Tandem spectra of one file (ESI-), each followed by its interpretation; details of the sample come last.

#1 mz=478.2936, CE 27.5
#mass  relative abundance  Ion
78.9590  1000  O3P-
478.2939  619  C23H45NO7P- (precursor)
171.0063  195  C3H8O6P-
152.9958  175  C3H6O5P-
96.9697  90  H2O4P-
61.9883  36
What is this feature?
Likely formula C23H46NO7P ([M-H]-, ion C23H45NO7P-). Class: Glycerophospholipids.
Structure candidates for C23H46NO7P [M-H]-, most likely first: GP-NAE 18:1, CCCCCCCCC=CCCCCCCCC(=O)NCCOP(=O)(O)OCC(O)CO: 0.49; CCCCCCCCC=CCCCCCCCC(=O)C(CN)OP(=O)(O)OCC(O)CO: 0.08; something else: 0.43

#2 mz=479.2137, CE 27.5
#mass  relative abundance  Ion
75.0088  1000  C2H3O3-
479.2133  877  C21H35O12- (precursor)
61.9883  760
71.0138  468  C3H3O2-
59.0138  406  C2H3O2-
101.0244  291  C4H5O3-
89.0245  290  C3H5O3-
161.0456  188  C6H9O5-
85.0295  173  C4H5O2-
113.0245  173  C5H5O3-
73.0296  168  C3H5O2-
293.0881  142  C11H17O9- (loss of C10H18O3)
99.0088  134  C4H3O3-
347.1707  105
345.1460  89
233.0662  81
149.0453  75  C5H9O5-
125.0245  71  C6H5O3-
181.0868  60  C10H13O3-
72.9931  53  C2HO3-
69.9585  51
185.1179  47  C10H17O3-
What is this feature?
Ion formula C21H35O12-; adduct and structure open.

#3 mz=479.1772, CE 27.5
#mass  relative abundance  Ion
59.0138  1000  C2H3O2-
71.0138  634  C3H3O2-
101.0245  515  C4H5O3-
161.0456  405  C6H9O5-
89.0246  397  C3H5O3-
61.9882  335
257.1033  324  C12H17O6-
419.1548  318
85.0294  299  C4H5O2-
113.0245  260  C5H5O3-
73.0296  164  C3H5O2-
119.0351  139  C4H7O4-
72.9932  108  C2HO3-
75.0087  82  C2H3O3-
83.0138  81  C4H3O2-
99.0090  79  C4H3O3-
191.0355  73  C10H7O4-
299.1031  66
179.0556  63  C6H11O6-
159.0298  54  C6H7O5-
61.9854  53
345.1454  53
Best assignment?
Ion formula C20H31O13-; adduct and structure open.

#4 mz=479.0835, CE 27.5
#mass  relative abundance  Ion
177.0194  1000  C9H5O4-
135.0301  634  C4H7O5-
165.0194  591  C8H5O4-
343.0454  296
137.0246  295  C7H5O3-
75.0088  282  C2H3O3-
389.0732  255
59.0138  246  C2H3O2-
125.0245  233  C6H5O3-
72.9932  214  C2HO3-
71.0140  187  C3H3O2-
89.0246  178  C3H5O3-
149.0246  171  C8H5O3-
96.9698  158
205.0149  146
151.0035  144
208.0015  141
61.9885  139
371.0615  122
152.0110  106  C7H4O4-•
163.0035  106
121.0295  98  C7H5O2-
What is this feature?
Ion formula C21H19O13-; adduct and structure open.

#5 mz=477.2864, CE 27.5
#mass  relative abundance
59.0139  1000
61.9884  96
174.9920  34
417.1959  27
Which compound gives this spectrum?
Not annotated.

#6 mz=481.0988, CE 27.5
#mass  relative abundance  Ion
481.0988  1000  C21H21O13- (precursor)
168.0065  598  C7H4O5-•
125.0246  399  C6H5O3-
149.9959  350
124.0167  215  C6H4O3-•
167.0350  123  C8H7O4-
61.9883  108
123.0090  84
123.0454  63  C7H7O2-
169.0132  55
71.0139  54  C3H3O2-
59.0137  43  C2H3O2-
331.0666  41
101.0246  38  C4H5O3-
311.0783  34
151.0040  32
69.0347  31
97.0295  30  C5H5O2-
89.0248  29  C3H5O3-
313.0553  29
137.0245  28
85.0295  23  C4H5O2-
Best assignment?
Level 3: related to the [M-H]- ion of a known compound, COc1cc(C(=O)O)ccc1OC1OC(COC(=O)c2ccc(O)c(O)c2)C(O)C(O)C1O, with +O (+15.9949 Da). Ion C21H21O13-, neutral C21H22O13. The scaffold is a hypothesis.

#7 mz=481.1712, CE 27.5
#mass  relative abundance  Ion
271.0976  1000  C16H15O4-
241.0507  642  C14H9O4-
256.0741  470  C15H12O4-•
61.9883  264
319.1176  188
75.0088  165  C2H3O3-
213.0555  115  C13H9O3-
272.1006  86
59.0138  66  C2H3O2-
71.0138  62  C3H3O2-
242.0547  51
89.0244  47  C3H5O3-
101.0247  37
257.0774  36
151.0398  28
72.9931  27
125.0243  25
113.0243  24
421.2104  24
136.0168  23
137.0247  21
Identity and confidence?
Ion formula C23H29O11-; adduct and structure open. Class: Stilbenes.

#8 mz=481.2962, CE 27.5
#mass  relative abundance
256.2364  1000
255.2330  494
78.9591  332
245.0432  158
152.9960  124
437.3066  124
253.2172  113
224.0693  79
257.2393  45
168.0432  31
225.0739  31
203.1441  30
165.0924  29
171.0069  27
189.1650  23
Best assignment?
Not annotated.

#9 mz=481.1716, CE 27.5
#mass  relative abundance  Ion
481.1714  1000  C23H29O11- (precursor)
152.0115  676  C7H4O4-•
108.0218  658  C6H4O2-•
109.0296  460  C6H5O2-
153.0195  178  C7H5O4-
71.0138  70  C3H3O2-
85.0295  56  C4H5O2-
349.2229  48
101.0245  44  C4H5O3-
61.9883  35
95.0137  30  C5H3O2-
73.0296  28  C3H5O2-
139.1127  25
113.0244  24
183.1022  24
315.0724  24
59.0137  23
161.0455  21
123.0087  20
99.0088  19
81.0346  16
69.0346  15
Best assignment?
Likely formula C23H30O11 ([M-H]-, ion C23H29O11-). Class: Saccharolipids.
Structure candidates for C23H30O11 [M-H]-, most likely first: CC(C)(O)C1CC=C(C(=O)OCC2OC(Oc3ccc(O)c(C(=O)O)c3)C(O)C(O)C2O)CC1 (in silico): 0.15; something else: 0.85

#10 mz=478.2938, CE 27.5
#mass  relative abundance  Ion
281.2485  1000  C18H33O2- (loss of C5H12NO5P)
478.2945  105  C23H45NO7P- (precursor)
282.2521  93
78.9591  85  O3P-
140.0121  22
214.0485  22
233.1551  20
Which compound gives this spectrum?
lysophosphatidylethanolamine; LPE 18:1; C23H46NO7P; [M-H]-.

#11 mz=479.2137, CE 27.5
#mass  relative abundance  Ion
75.0088  1000  C2H3O3-
479.2133  877  C21H35O12- (precursor)
61.9883  760
71.0138  468  C3H3O2-
59.0138  406  C2H3O2-
101.0244  291  C4H5O3-
89.0245  290  C3H5O3-
161.0456  188  C6H9O5-
85.0295  173  C4H5O2-
113.0245  173  C5H5O3-
73.0296  168  C3H5O2-
293.0881  142  C11H17O9- (loss of C10H18O3)
99.0088  134  C4H3O3-
347.1707  105
345.1460  89
233.0662  81
149.0453  75  C5H9O5-
125.0245  71  C6H5O3-
181.0868  60  C10H13O3-
72.9931  53  C2HO3-
69.9585  51
185.1179  47  C10H17O3-
Which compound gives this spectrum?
Ion formula C21H35O12-; adduct and structure open.

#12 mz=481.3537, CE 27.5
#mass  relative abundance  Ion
393.3738  1000  C26H49O2- (loss of C2O4)
437.3633  798
394.3779  132
375.3640  125  C26H47O- (loss of C2H2O5)
438.3662  110
481.3517  56  C28H49O6- (precursor)
419.3528  42
151.0759  26
376.3667  20
Best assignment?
Likely formula C28H50O6 ([M-H]-, ion C28H49O6-).

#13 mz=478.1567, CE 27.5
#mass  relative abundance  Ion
61.9883  1000
59.0138  42  C2H3O2-
88.9880  42  C2HO4-
71.0139  31
89.0244  30
Annotation?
The ion is best explained as C19H28NO13-.

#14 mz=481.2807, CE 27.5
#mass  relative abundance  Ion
101.0245  1000  C4H5O3-
73.0295  348  C3H5O2-
71.0139  255  C3H3O2-
277.2174  206  C18H29O2-
59.0138  162  C2H3O2-
97.0295  104  C5H5O2-
113.0246  75  C5H5O3-
83.0139  70  C4H3O2-
69.8938  63
85.0295  43  C4H5O2-
131.0353  43  C5H7O4-
143.0353  43  C6H7O4-
291.2332  42  C19H31O2- (loss of C7H10O6)
125.0247  40  C6H5O3-
57.0345  38
437.3067  32
87.0087  29
69.0346  26
152.9960  26
115.0403  25
102.0276  24
278.2200  24
Which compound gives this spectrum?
Tentative composition C26H41O8-.

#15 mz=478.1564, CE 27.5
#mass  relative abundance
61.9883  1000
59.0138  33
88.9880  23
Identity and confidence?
Precursor ion composition C19H28NO13-; no structure assigned.

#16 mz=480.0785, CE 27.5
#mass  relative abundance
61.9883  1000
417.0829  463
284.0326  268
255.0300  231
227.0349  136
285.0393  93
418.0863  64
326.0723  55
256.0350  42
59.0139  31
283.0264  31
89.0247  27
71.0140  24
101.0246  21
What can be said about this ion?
Not annotated.

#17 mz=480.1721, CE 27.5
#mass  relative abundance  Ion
61.9883  1000
71.0139  81  C3H3O2-
89.0245  69  C3H5O3-
59.0138  65  C2H3O2-
101.0245  56  C4H5O3-
149.0457  38
161.0450  25
85.0295  21
113.0244  21
Best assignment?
Level 4: C19H30NO13-.

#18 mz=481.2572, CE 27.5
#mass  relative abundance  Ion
245.0431  1000  C6H14O8P-
253.2172  645  C16H29O2-
152.9959  537  C3H6O5P-
78.9590  383  O3P-
481.2565  383  C22H42O9P- (precursor)
171.0063  161  C3H8O6P-
254.2201  46
227.0321  41
96.9695  38
246.0463  23
437.3062  20
Which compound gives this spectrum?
[M-H]- of LPG 16:1, C22H43O9P (rule-based lipid annotation).

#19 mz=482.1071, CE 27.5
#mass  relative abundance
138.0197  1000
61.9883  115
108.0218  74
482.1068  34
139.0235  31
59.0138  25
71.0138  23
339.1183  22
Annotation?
Not annotated.

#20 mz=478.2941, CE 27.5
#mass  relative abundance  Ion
281.2485  1000  C18H33O2- (loss of C5H12NO5P)
78.9591  534  O3P-
478.2943  470  C23H45NO7P- (precursor)
282.2522  111
196.0380  105  C5H11NO5P-
152.9958  77  C3H6O5P-
171.0064  73  C3H8O6P-
140.0119  54  C2H7NO4P-
96.9695  27
214.0490  22
61.9882  21
Annotation?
Level 3: LPE 18:1 | C23H46NO7P | [M-H]-.

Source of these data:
Organism listed for the study: Laurus nobilis
Instrument: Q Exactive
Title: Reference metabolome of Laurus nobilis, several tissues, redundant spectra removed
